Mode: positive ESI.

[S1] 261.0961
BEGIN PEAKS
69.0334|760 <C4H5O+>
71.0490|319 <C4H7O+>
81.0333|328 <C5H5O+>
83.0489|125 <C5H7O+>
85.0282|169 <C4H5O2+>
95.0488|125 <C6H7O+>
97.0282|163 <C5H5O2+>
99.0438|1000 <C5H7O2+>
111.0438|119 <C6H7O2+>
117.0543|114 <C5H9O3+>
END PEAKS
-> Ion formula C11H17O7+; adduct and structure open. Observed at 0.1 min.

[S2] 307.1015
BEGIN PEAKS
57.0336|187 <C3H5O+>
69.0334|860 <C4H5O+>
81.0333|435 <C5H5O+>
85.0282|678 <C4H5O2+>
97.0282|421 <C5H5O2+>
99.0438|650 <C5H7O2+>
109.0281|190 <C6H5O2+>
117.0543|810 <C5H9O3+>
127.0386|929 <C6H7O3+>
145.0491|1000 <C6H9O4+>
END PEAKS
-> Ion formula C12H19O9+; adduct and structure open. Observed at 0.1 min.

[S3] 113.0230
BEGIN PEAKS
57.0336|90 <C3H5O+ (C2O2 lost)>
67.0178|121 <C4H3O+ (CH2O2 lost)>
67.0542|85
69.0334|285 <C4H5O+ (CO2 lost)>
70.0286|168
85.0281|37 <C4H5O2+ (CO lost)>
95.0125|236 <C5H3O2+ (H2O lost)>
95.0489|37
96.0077|114
113.0229|1000 <precursor>
END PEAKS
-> Ion formula C5H5O3+; adduct and structure open. Observed at 0.1 min.

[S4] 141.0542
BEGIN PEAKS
55.0180|216 <C3H3O+ (C4H6O2 lost)>
67.0542|910 <C5H7+ (C2H2O3 lost)>
81.0333|422 <C5H5O+ (C2H4O2 lost)>
81.0696|195
95.0125|208 <C5H3O2+ (C2H6O lost)>
95.0488|924 <C6H7O+ (CH2O2 lost)>
95.0852|256
113.0229|1000 <C5H5O3+ (C2H4 lost)>
123.0437|843 <C7H7O2+ (H2O lost)>
141.0545|943 <precursor>
END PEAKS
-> Ion formula C7H9O3+; adduct and structure open. Observed at 0.1 min.

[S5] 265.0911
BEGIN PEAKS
55.0544|405 <C4H7+>
67.0542|430 <C5H7+>
69.0334|869 <C4H5O+>
69.0697|461 <C5H9+>
81.0333|508 <C5H5O+>
81.0697|527 <C6H9+>
85.0281|1000 <C4H5O2+>
95.0852|513 <C7H11+>
97.0282|456 <C5H5O2+>
103.0387|848 <C4H7O3+>
END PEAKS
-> Ion formula C10H17O8+; adduct and structure open. Observed at 0.2 min.

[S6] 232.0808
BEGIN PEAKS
70.0650|633 <C4H8N+>
81.0333|660 <C5H5O+>
84.0441|1000 <C4H6NO+>
85.0281|384 <C4H5O2+>
109.0280|333 <C6H5O2+>
126.0546|454 <C6H8NO2+>
186.0908|255
214.1055|294
214.1423|283
232.0796|392 <precursor>
END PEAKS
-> Ion formula C9H14NO6+; adduct and structure open. Observed at 0.2 min.
Possible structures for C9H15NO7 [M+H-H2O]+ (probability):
CC(=O)N(C=O)C1C(O)OC(CO)C(O)C1O, p=8%
CC(=O)NC1C(C(=O)O)OC(CO)C(O)C1O, p=3%
other, p=89%

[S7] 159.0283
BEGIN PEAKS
57.0336|181 <C3H5O+>
67.0541|115
69.0334|289 <C4H5O+ (C2H2O4 lost)>
81.0332|111 <C5H5O+ (CH2O4 lost)>
85.0281|1000 <C4H5O2+ (C2H2O3 lost)>
95.0488|102
99.0437|84
113.0229|139 <C5H5O3+ (CH2O2 lost)>
141.0178|166 <C6H5O4+ (H2O lost)>
159.0284|229 <precursor>
END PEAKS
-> Ion formula C6H7O5+; adduct and structure open. Observed at 0.2 min.
Possible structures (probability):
Ascorbic acid, O=C1OC(C(O)CO)C(O)=C1O as [M+H-H2O]+, p=13%
3,4,5-trihydroxy-2-(hydroxymethyl)-2,3-dihydropyran-6-one, O=C1OC(CO)C(O)C(O)=C1O as [M+H-H2O]+, p=6%
3,4-bis(hydroxymethyl)furan-2,5-dione, O=C1OC(=O)C(CO)=C1CO as [M+H]+, p=4%
3,4,5-trihydroxy-2,7-dioxabicyclo[4.2.0]octan-8-one, O=C1OC2C1OC(O)C(O)C2O as [M+H-H2O]+, p=3%
other, p=74%

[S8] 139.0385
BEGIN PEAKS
55.0544|311 <C4H7+ (C3O3 lost)>
65.0385|422 <C5H5+ (C2H2O3 lost)>
83.0489|550 <C5H7O+ (C2O2 lost)>
93.0696|336
95.0488|321 <C6H7O+ (CO2 lost)>
97.0281|205 <C5H5O2+ (C2H2O lost)>
97.0645|278
111.0437|1000 <C6H7O2+ (CO lost)>
121.0280|309 <C7H5O2+ (H2O lost)>
139.0385|867 <precursor>
END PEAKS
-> Ion formula C7H7O3+; adduct and structure open. Observed at 0.2 min.

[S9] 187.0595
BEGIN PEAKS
67.0541|429 <C5H7+>
69.0334|846 <C4H5O+>
81.0333|1000 <C5H5O+>
85.0281|818 <C4H5O2+>
95.0488|428 <C6H7O+ (C2H4O4 lost)>
97.0282|467 <C5H5O2+ (C3H6O3 lost)>
99.0438|582 <C5H7O2+ (C3H4O3 lost)>
123.0437|535 <C7H7O2+ (CH2O2 + H2O lost)>
127.0386|695 <C6H7O3+ (C2H4O2 lost)>
187.0594|649 <precursor>
END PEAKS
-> C8H11O5+ fits the precursor and fragments; [M+H]+ of C8H10O5. Structure not assigned. Observed at 0.2 min.

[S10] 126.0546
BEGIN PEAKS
55.0544|57 <C4H7+ (C2HNO2 lost)>
70.0650|98 <C4H8N+ (C2O2 lost)>
80.0492|222 <C5H6N+ (CH2O2 lost)>
81.0332|72 <C5H5O+ (CH3NO lost)>
84.0441|194 <C4H6NO+ (C2H2O lost)>
97.0281|84 <C5H5O2+ (CH3N lost)>
98.0313|153
98.0597|186 <C5H8NO+ (CO lost)>
108.0440|375 <C6H6NO+ (H2O lost)>
126.0546|1000 <precursor>
END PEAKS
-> Ion formula C6H8NO2+; adduct and structure open. May be an in-source fragment of S6. Observed at 0.2 min.

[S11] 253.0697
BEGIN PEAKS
57.0700|357 <C4H9+>
67.0542|532 <C5H7+>
69.0333|384 <C4H5O+>
81.0333|1000 <C5H5O+>
81.0696|667 <C6H9+>
91.0539|362 <C7H7+>
95.0852|689
109.0281|511 <C6H5O2+>
127.0386|482 <C6H7O3+>
253.0692|743 <precursor>
END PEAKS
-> Ion formula C12H13O6+; adduct and structure open. Observed at 0.2 min.

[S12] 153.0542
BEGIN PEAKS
79.0540|739 <C6H7+ (C2H2O3 lost)>
83.0489|369 <C5H7O+ (C3H2O2 lost)>
85.0281|320 <C4H5O2+ (C4H4O lost)>
95.0488|236 <C6H7O+ (C2H2O2 lost)>
97.0645|272 <C6H9O+ (C2O2 lost)>
107.0488|1000 <C7H7O+ (CH2O2 lost)>
111.0437|478 <C6H7O2+ (C2H2O lost)>
125.0593|591 <C7H9O2+ (CO lost)>
135.0437|274 <C8H7O2+ (H2O lost)>
153.0541|857 <precursor>
END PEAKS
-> Ion formula C8H9O3+; adduct and structure open. Observed at 0.2 min.

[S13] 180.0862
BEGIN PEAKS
56.9649|823
69.0334|665 <C4H5O+>
84.9594|240
85.0282|1000 <C4H5O2+ (C2H9NO3 lost)>
97.0281|342 <C5H5O2+ (CH9NO3 lost)>
98.9751|433
99.0438|267 <C5H7O2+ (CH7NO3 lost)>
127.0386|583 <C6H7O3+ (2 H2O + NH3 lost)>
145.0491|230 <C6H9O4+ (H2O + NH3 lost)>
157.0341|433
END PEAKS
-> Ion formula C6H14NO5+; adduct and structure open. Observed at 0.2 min.

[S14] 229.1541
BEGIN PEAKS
58.0652|48 <C3H8N+>
60.0808|59 <C3H10N+>
70.0650|314 <C4H8N+>
114.0546|29 <C5H8NO2+>
124.0754|27 <C7H10NO+>
136.9307|45
142.0858|273 <C7H12NO2+ (C4H9NO lost)>
154.9411|68
172.9517|58
229.1539|1000 <precursor>
END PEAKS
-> Ion formula C11H21N2O3+; adduct and structure open. Observed at 0.3 min.
Possible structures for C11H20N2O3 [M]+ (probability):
Tmap, CC(C(=O)N1CCCC1C(=O)[O-])[N+](C)(C)C, p=30%
other, p=70%

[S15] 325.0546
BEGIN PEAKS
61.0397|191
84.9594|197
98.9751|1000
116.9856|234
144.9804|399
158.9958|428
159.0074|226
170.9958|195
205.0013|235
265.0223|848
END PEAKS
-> Not annotated. Observed at 0.3 min.

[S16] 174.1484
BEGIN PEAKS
58.0653|177 <C3H8N+>
59.0730|93
60.0809|406 <C3H10N+>
69.0698|89 <C5H9+>
86.0961|91 <C5H12N+ (C4H8O2 lost)>
114.0546|142
128.0702|120
128.1066|83 <C7H14NO+ (C2H6O lost)>
146.0596|146
174.1483|1000 <precursor>
END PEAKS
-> Ion formula C9H20NO2+; adduct and structure open. Observed at 0.5 min.
Possible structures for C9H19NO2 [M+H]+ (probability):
3-methyl-2-(trimethylammonio)pentanoate, CCC(C)C(C(=O)[O-])[N+](C)(C)C, p=16%
[(1S)-1-carboxy-3-methylbutyl]-trimethylazanium, CC(C)CC(C(=O)[O-])[N+](C)(C)C, p=11%
other, p=73%

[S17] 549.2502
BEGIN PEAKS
60.0445|137 <C2H6NO+>
86.0962|1000 <C5H12N+>
102.0547|67 <C4H8NO2+>
127.0498|124 <C5H7N2O2+>
147.0760|69 <C5H11N2O3+>
175.0708|78 <C6H11N2O4+>
177.0866|64 <C6H13N2O4+>
264.1178|85 <C9H18N3O6+>
286.1386|94 <C12H20N3O5+>
373.1701|122
END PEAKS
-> C21H37N6O11+; most likely C21H36N6O11 as [M+H]+. No structure assigned. Observed at 0.5 min.

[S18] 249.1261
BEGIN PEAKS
55.0544|123 <C4H7+>
56.0496|278 <C3H6N+>
61.0107|121 <C2H5S+>
72.0806|1000 <C4H10N+>
104.0526|366 <C4H10NS+>
118.0859|174 <C5H12NO2+>
129.0028|127
150.0578|184 <C5H12NO2S+ (C5H9NO lost)>
189.0230|102
249.1293|159
END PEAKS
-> C10H21N2O3S+; most likely C10H20N2O3S as [M+H]+. No structure assigned. Likely class: Carboxylic acids and derivatives. Observed at 0.6 min.
Possible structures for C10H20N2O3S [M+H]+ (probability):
met-val, CSCCC(N)C(=O)NC(C(=O)O)C(C)C, p=10%
CSCCC(NC(=O)C(N)C(C)C)C(=O)O, p=5%
other, p=85%

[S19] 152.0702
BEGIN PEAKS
81.0333|104 <C5H5O+ (C3H5NO lost)>
82.0649|96 <C5H8N+ (C3H2O2 lost)>
96.0805|246 <C6H10N+ (C2O2 lost)>
106.0649|183 <C7H8N+ (CH2O2 lost)>
108.0441|142 <C6H6NO+ (C2H4O lost)>
110.0598|220 <C6H8NO+ (C2H2O lost)>
124.0752|190 <C7H10NO+ (CO lost)>
128.9861|140
134.0597|323 <C8H8NO+ (H2O lost)>
152.0698|1000 <precursor>
END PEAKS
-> Ion formula C8H10NO2+; adduct and structure open. Observed at 0.6 min.

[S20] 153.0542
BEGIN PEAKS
69.0334|227 <C4H5O+ (C4H4O2 lost)>
79.0540|695 <C6H7+ (C2H2O3 lost)>
83.0489|247 <C5H7O+ (C3H2O2 lost)>
107.0489|1000 <C7H7O+ (CH2O2 lost)>
110.0346|463
111.0437|526 <C6H7O2+ (C2H2O lost)>
125.0595|543 <C7H9O2+ (CO lost)>
129.9854|322
135.0438|251 <C8H7O2+ (H2O lost)>
153.0540|820 <precursor>
END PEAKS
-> Ion formula C8H9O3+; adduct and structure open. Observed at 0.8 min.

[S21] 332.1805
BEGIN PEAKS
55.0544|83 <C4H7+>
72.0806|1000 <C4H10N+>
84.0442|333 <C4H6NO+>
86.0962|148 <C5H12N+>
102.0546|138 <C4H8NO2+>
143.1175|220 <C7H15N2O+>
144.0651|438 <C6H10NO3+>
162.0756|898 <C6H12NO4+>
171.1123|206 <C8H15N2O2+>
233.1125|324 <C9H17N2O5+ (C5H9NO lost)>
END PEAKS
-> C14H26N3O6+; most likely C14H25N3O6 as [M+H]+. No structure assigned. Observed at 0.8 min.

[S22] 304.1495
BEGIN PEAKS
69.0334|108 <C4H5O+>
74.0599|98 <C3H8NO+>
86.0961|775 <C5H12N+>
88.0390|134 <C3H6NO2+>
101.0707|85 <C4H9N2O+>
113.0593|1000 <C6H9O2+>
127.0498|345 <C5H7N2O2+>
132.1015|292 <C6H14NO2+>
145.0603|91 <C5H9N2O3+>
173.0552|113 <C6H9N2O4+>
END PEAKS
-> C12H22N3O6+; most likely C12H21N3O6 as [M+H]+. No structure assigned. Observed at 0.8 min.
Possible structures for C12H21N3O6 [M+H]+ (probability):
Gly-Asp-Ile, CCC(C)C(NC(=O)C(CC(=O)O)NC(=O)CN)C(=O)O, p=9%
Gly-Asp-Leu, CC(C)CC(NC(=O)C(CC(=O)O)NC(=O)CN)C(=O)O, p=5%
other, p=86%

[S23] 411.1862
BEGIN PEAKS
60.0445|285 <C2H6NO+>
87.0551|162 <C3H7N2O+>
131.0811|1000 <C5H11N2O2+>
136.0753|449 <C8H10NO+>
159.0759|706 <C6H11N2O3+>
165.0542|243 <C9H9O3+>
182.0807|521 <C9H12NO3+>
185.0917|140 <C8H13N2O3+>
230.1129|415 <C9H16N3O4+>
253.1175|710 <C12H17N2O4+>
END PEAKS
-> C18H27N4O7+; most likely C18H26N4O7 as [M+H]+. No structure assigned. Observed at 0.8 min.
Possible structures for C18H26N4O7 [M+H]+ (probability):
CC(NC(=O)C(N)CO)C(=O)NC(C)C(=O)NC(Cc1ccc(O)cc1)C(=O)O (in silico), p=19%
other, p=81%

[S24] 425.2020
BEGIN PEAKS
74.0599|388 <C3H8NO+>
100.0754|390 <C5H10NO+>
136.0753|609 <C8H10NO+>
145.0967|429 <C6H13N2O2+>
155.0810|834 <C7H11N2O2+>
165.0540|343 <C9H9O3+>
173.0918|311 <C7H13N2O3+>
182.0807|748 <C9H12NO3+>
226.1179|765 <C10H16N3O3+>
253.1175|1000 <C12H17N2O4+>
END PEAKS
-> C19H29N4O7+; most likely C19H28N4O7 as [M+H]+. No structure assigned. Observed at 0.9 min.
Possible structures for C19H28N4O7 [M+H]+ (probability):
CC(N)C(=O)NC(C(=O)NC(C)C(=O)NC(Cc1ccc(O)cc1)C(=O)O)C(C)O (in silico), p=18%
CC(NC(=O)C(C)NC(=O)C(N)C(C)O)C(=O)NC(Cc1ccc(O)cc1)C(=O)O (in silico), p=3%
other, p=79%

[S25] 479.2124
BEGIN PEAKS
70.0650|1000 <C4H8N+>
84.0440|42 <C4H6NO+>
136.0754|254 <C8H10NO+>
148.0598|54 <C5H10NO4+>
207.1126|53 <C11H15N2O2+>
219.0962|47 <C8H15N2O5+>
233.1277|278 <C13H17N2O2+>
261.1226|196 <C14H17N2O3+>
332.1596|105 <C17H22N3O4+>
479.2122|181 <precursor>
END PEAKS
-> C22H31N4O8+; most likely C22H30N4O8 as [M+H]+. No structure assigned. Observed at 0.9 min.
Possible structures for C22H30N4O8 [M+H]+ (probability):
CC(NC(=O)C(Cc1ccc(O)cc1)NC(=O)C1CCCN1)C(=O)NC(CCC(=O)O)C(=O)O (in silico), p=21%
other, p=79%

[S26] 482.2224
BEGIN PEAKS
74.0598|1000 <C3H8NO+>
83.0601|679 <C4H7N2+>
84.0442|630 <C4H6NO+>
136.0753|830 <C8H10NO+>
154.0970|727 <C7H12N3O+>
155.0810|521 <C7H11N2O2+>
182.0803|382 <C9H12NO3+>
200.1025|499 <C8H14N3O3+>
283.1274|486 <C13H19N2O5+>
464.2117|516 <C21H30N5O7+ (H2O lost)>
END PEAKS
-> C21H32N5O8+; most likely C21H31N5O8 as [M+H]+. No structure assigned. Observed at 0.9 min.
Possible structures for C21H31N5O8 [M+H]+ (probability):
CC(NC(=O)C(N)CCC(N)=O)C(=O)NC(C(=O)NC(Cc1ccc(O)cc1)C(=O)O)C(C)O (in silico), p=23%
other, p=77%

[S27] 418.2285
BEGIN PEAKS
60.0445|982 <C2H6NO+>
72.0806|95 <C4H10N+>
84.0441|252 <C4H6NO+>
86.0962|590 <C5H12N+>
105.0656|893 <C3H9N2O2+>
164.0338|113 <C8H6NO3+>
181.0602|239 <C8H9N2O3+>
203.1385|152 <C9H19N2O3+>
216.0972|1000 <C8H14N3O4+>
329.1806|209 <C14H25N4O5+ (C3H7NO2 lost)>
END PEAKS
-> C17H32N5O7+; most likely C17H31N5O7 as [M+H]+. No structure assigned. Observed at 0.9 min.
Possible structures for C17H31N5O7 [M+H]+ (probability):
CC(C)CC(NC(=O)C(CCC(N)=O)NC(=O)C(N)CO)C(=O)NC(C)C(=O)O (in silico), p=15%
other, p=85%

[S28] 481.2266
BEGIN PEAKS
72.0807|306 <C4H10N+>
84.0443|76 <C4H6NO+>
91.0539|67 <C7H7+>
119.0488|70 <C8H7O+>
136.0755|1000 <C8H10NO+>
148.0599|149 <C5H10NO4+>
219.0972|290 <C8H15N2O5+>
235.1435|365 <C13H19N2O2+>
263.1382|229 <C14H19N2O3+>
410.2001|54
END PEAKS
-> C22H33N4O8+; most likely C22H32N4O8 as [M+H]+. No structure assigned. Likely class: Polypeptides. Observed at 1.0 min.
Possible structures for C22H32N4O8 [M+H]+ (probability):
CC(NC(=O)C(Cc1ccc(O)cc1)NC(=O)C(N)C(C)C)C(=O)NC(CCC(=O)O)C(=O)O (in silico), p=20%
other, p=80%

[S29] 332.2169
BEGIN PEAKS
72.0806|618 <C4H10N+>
84.0442|175 <C4H6NO+>
86.0962|1000 <C5H12N+>
102.0547|107 <C4H8NO2+>
132.1016|202 <C6H14NO2+>
144.0651|73 <C6H10NO3+>
155.0811|79 <C7H11N2O2+>
162.0756|155 <C6H12NO4+>
185.1644|392 <C10H21N2O+>
213.1591|251 <C11H21N2O2+>
END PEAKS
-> C15H30N3O5+; most likely C15H29N3O5 as [M+H]+. No structure assigned. Observed at 1.1 min.
Possible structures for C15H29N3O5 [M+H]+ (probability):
Leu-Val-Thr, CC(C)CC(N)C(=O)NC(C(=O)NC(C(=O)O)C(C)O)C(C)C, p=9%
Ile-Val-Thr, CCC(C)C(N)C(=O)NC(C(=O)NC(C(=O)O)C(C)O)C(C)C, p=3%
other, p=88%

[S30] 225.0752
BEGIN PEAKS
81.0332|574 <C5H5O+>
95.0489|418 <C6H7O+>
105.0695|483 <C8H9+>
133.0645|443 <C9H9O+ (C2H4O4 lost)>
137.0232|456 <C7H5O3+ (C4H8O2 lost)>
161.0592|681 <C10H9O2+ (CH2O2 + H2O lost)>
179.0695|612 <C10H11O3+ (CH2O2 lost)>
206.9763|585
207.0647|947 <C11H11O4+ (H2O lost)>
225.0746|1000 <precursor>
END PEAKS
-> C11H13O5+ fits the precursor and fragments; [M+H]+ of C11H12O5. Structure not assigned. Observed at 1.2 min.

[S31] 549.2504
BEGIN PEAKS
60.0445|128 <C2H6NO+>
86.0962|1000 <C5H12N+>
127.0498|120 <C5H7N2O2+>
147.0760|75 <C5H11N2O3+>
175.0708|69 <C6H11N2O4+>
177.0865|52 <C6H13N2O4+>
201.1229|59 <C9H17N2O3+>
264.1180|82 <C9H18N3O6+>
286.1389|77 <C12H20N3O5+>
373.1705|99
END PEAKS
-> C21H37N6O11+; most likely C21H36N6O11 as [M+H]+. No structure assigned. Observed at 1.3 min.

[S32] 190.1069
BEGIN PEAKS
69.0698|1000 <C5H9+>
76.0391|948 <C2H6NO2+>
97.0645|108 <C6H9O+ (C2H7NO3 lost)>
103.9553|151
120.0805|80
121.9658|419
143.9816|109
162.0538|75
172.0963|222 <C8H14NO3+ (H2O lost)>
190.1066|116 <precursor>
END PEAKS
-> Ion formula C8H16NO4+; adduct and structure open. Likely class: Carboxylic acids and derivatives. Observed at 1.3 min.

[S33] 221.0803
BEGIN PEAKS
67.0543|323 <C5H7+>
69.0334|367 <C4H5O+>
91.0540|496 <C7H7+>
97.0282|788 <C5H5O2+>
105.0696|356 <C8H9+>
161.0593|340 <C10H9O2+ (C2H4O2 lost)>
175.0736|387
194.9440|346
203.0701|447 <C12H11O3+ (H2O lost)>
221.0790|1000 <precursor>
END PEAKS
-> Formula only (level 4): ion C12H13O4+; adduct uncertain. Observed at 1.4 min.

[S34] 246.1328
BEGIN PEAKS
70.0650|65 <C4H8N+>
84.0806|379 <C5H10N+>
85.0282|633 <C4H5O2+>
86.0961|47 <C5H12N+>
96.0806|46 <C6H10N+>
121.0644|48 <C8H9O+>
156.1015|111 <C8H14NO2+ (C3H6O3 lost)>
187.0955|61 <C9H15O4+ (C2H5NO lost)>
228.1223|449 <C11H18NO4+ (H2O lost)>
246.1332|1000 <precursor>
END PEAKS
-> Lipid: CAR 4:1;O (C11H19NO5, [M+H]+). Observed at 1.5 min.

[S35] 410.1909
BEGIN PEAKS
70.0651|133 <C4H8N+>
72.0806|1000 <C4H10N+>
84.0442|382 <C4H6NO+>
84.0805|138 <C5H10N+>
86.0962|272 <C5H12N+>
102.0547|214 <C4H8NO2+>
136.0754|484 <C8H10NO+>
182.0807|159 <C9H12NO3+>
201.1229|358 <C9H17N2O3+>
229.1173|414 <C10H17N2O4+>
END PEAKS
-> C19H28N3O7+; most likely C19H27N3O7 as [M+H]+. No structure assigned. Likely class: Polypeptides. Observed at 1.6 min.
Possible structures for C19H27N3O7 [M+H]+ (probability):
Val-Glu-Tyr, CC(C)C(N)C(=O)NC(CCC(=O)O)C(=O)NC(Cc1ccc(O)cc1)C(=O)O, p=48%
Glu-Val-Tyr, CC(C)C(NC(=O)C(N)CCC(=O)O)C(=O)NC(Cc1ccc(O)cc1)C(=O)O, p=8%
other, p=44%

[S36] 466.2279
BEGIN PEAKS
70.0650|203 <C4H8N+>
72.0807|1000 <C4H10N+>
84.0806|174 <C5H10N+>
120.0803|688 <C8H10N+>
129.1019|174 <C6H13N2O+>
136.0756|214 <C8H10NO+>
141.0655|193 <C6H9N2O2+>
169.0602|166 <C7H9N2O3+>
186.0869|577 <C7H12N3O3+>
285.1553|210 <C12H21N4O4+>
END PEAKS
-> C21H32N5O7+; most likely C21H31N5O7 as [M+H]+. No structure assigned. Observed at 1.8 min.

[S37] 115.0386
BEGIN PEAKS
55.0180|39 <C3H3O+ (C2H4O2 lost)>
59.0493|341 <C3H7O+ (C2O2 lost)>
69.0334|344 <C4H5O+ (CH2O2 lost)>
69.0698|105
70.0651|40
73.0283|36 <C3H5O2+ (C2H2O lost)>
87.0074|32 <C3H3O3+ (C2H4 lost)>
87.0438|444 <C4H7O2+ (CO lost)>
97.0281|110 <C5H5O2+ (H2O lost)>
115.0387|1000 <precursor>
END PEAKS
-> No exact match. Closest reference: 4-Hydroxy-6-methyl-2-pyrone, Cc1cc(O)cc(=O)o1 ([M+H]+ 127.0390), shifted by -12.0000 (-C). So [M+H]+ of C5H6O3. The formula is firmer than the structure. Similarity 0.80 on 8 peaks. Observed at 1.8 min.

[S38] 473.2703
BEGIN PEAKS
70.0650|210 <C4H8N+>
72.0806|331 <C4H10N+>
84.0442|239 <C4H6NO+>
84.0806|168 <C5H10N+>
86.0962|1000 <C5H12N+>
154.0970|238 <C7H12N3O+>
155.0812|245 <C7H11N2O2+>
186.0869|301 <C7H12N3O3+>
285.1555|197 <C12H21N4O4+>
313.1863|242 <C14H25N4O4+>
END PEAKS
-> C20H37N6O7+; most likely C20H36N6O7 as [M+H]+. No structure assigned. Likely class: Polypeptides. Observed at 2.0 min.
Possible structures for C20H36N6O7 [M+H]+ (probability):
CCC(C)C(NC(=O)C(C)NC(=O)C(N)CCC(N)=O)C(=O)NC(C)C(=O)NC(C)C(=O)O (in silico), p=17%
other, p=83%

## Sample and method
Species: Mus musculus
Acquired on: Q Exactive
Material: stomach tissue
Method: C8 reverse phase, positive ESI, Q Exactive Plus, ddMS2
Data set: Mice GIMap Stomach Positive
